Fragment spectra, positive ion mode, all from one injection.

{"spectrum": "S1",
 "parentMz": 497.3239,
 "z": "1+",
 "ions": [[85.0290, 22, "C4H5O2+"], [371.2560, 277], [372.2595, 55], [497.3235, 1000, "C29H46NaO5+ (precursor)"]]}
ID: Ion formula C29H46NaO5+; adduct and structure open. This ion alone may not settle the call. Retention 15.2 min.

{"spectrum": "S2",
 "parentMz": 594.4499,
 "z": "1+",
 "ions": [[86.0963, 74, "C5H12N+"], [104.1073, 440, "C5H14NO+"], [105.1107, 38], [125.0002, 61, "C2H6O4P+"], [166.0626, 35], [184.0734, 1000, "C5H15NO4P+"], [185.0767, 62], [436.3886, 57], [533.2566, 52], [592.4717, 38], [594.4508, 631, "C31H65NO7P+ (precursor)"]]}
ID: Lipid: LPC 23:0 (C31H64NO7P, [M+H]+). Retention 15.4 min.

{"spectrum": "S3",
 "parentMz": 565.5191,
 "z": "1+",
 "ions": [[83.0855, 98, "C6H11+"], [95.0856, 179, "C7H11+"], [97.1013, 119, "C7H13+"], [104.1069, 157], [121.1010, 109, "C9H13+"], [135.1170, 127, "C10H15+"], [149.1334, 74], [247.2426, 188, "C18H31+"], [265.2523, 1000, "C18H33O+"], [266.2567, 194], [283.2632, 719, "C18H35O2+"], [284.2663, 143], [529.4983, 97, "C36H65O2+ loss of 2 H2O"], [547.5093, 78, "C36H67O3+ loss of H2O"]]}
ID: Ion formula C36H69O4+; adduct and structure open. Retention 15.4 min.

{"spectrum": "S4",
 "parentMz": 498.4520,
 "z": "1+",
 "ions": [[85.0283, 900, "C4H5O2+"], [86.0316, 42], [140.0674, 37], [144.1015, 75, "C7H14NO2+"], [498.4511, 1000, "C30H60NO4+ (precursor)"]]}
ID: Ion formula C30H60NO4+; adduct and structure open. Class: Fatty Acyls. Retention 15.5 min.

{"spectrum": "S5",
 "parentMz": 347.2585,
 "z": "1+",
 "ions": [[81.0706, 77, "C6H9+"], [95.0856, 52, "C7H11+"], [97.0650, 87, "C6H9O+"], [105.0703, 58, "C8H9+"], [109.0646, 159, "C7H9O+"], [119.0855, 55, "C9H11+"], [121.0647, 291, "C8H9O+"], [135.0805, 61, "C9H11O+"], [145.1008, 66, "C11H13+"], [163.1113, 215, "C11H15O+"], [165.1277, 86, "C11H17O+"], [315.2312, 96, "C21H31O2+ loss of CH4O"], [347.2578, 1000, "C22H35O3+ (precursor)"]]}
ID: Ion formula C22H35O3+; adduct and structure open. Retention 15.6 min.

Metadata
Source: Suberea (sponge)
Material: frozen sponge tissue
Extract: dichloromethane-methanol (1:1)
Setting: Solomon Islands
Method: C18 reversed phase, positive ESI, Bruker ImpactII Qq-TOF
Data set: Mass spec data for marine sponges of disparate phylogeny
Tags: Marine sponge, Natural products
Accession: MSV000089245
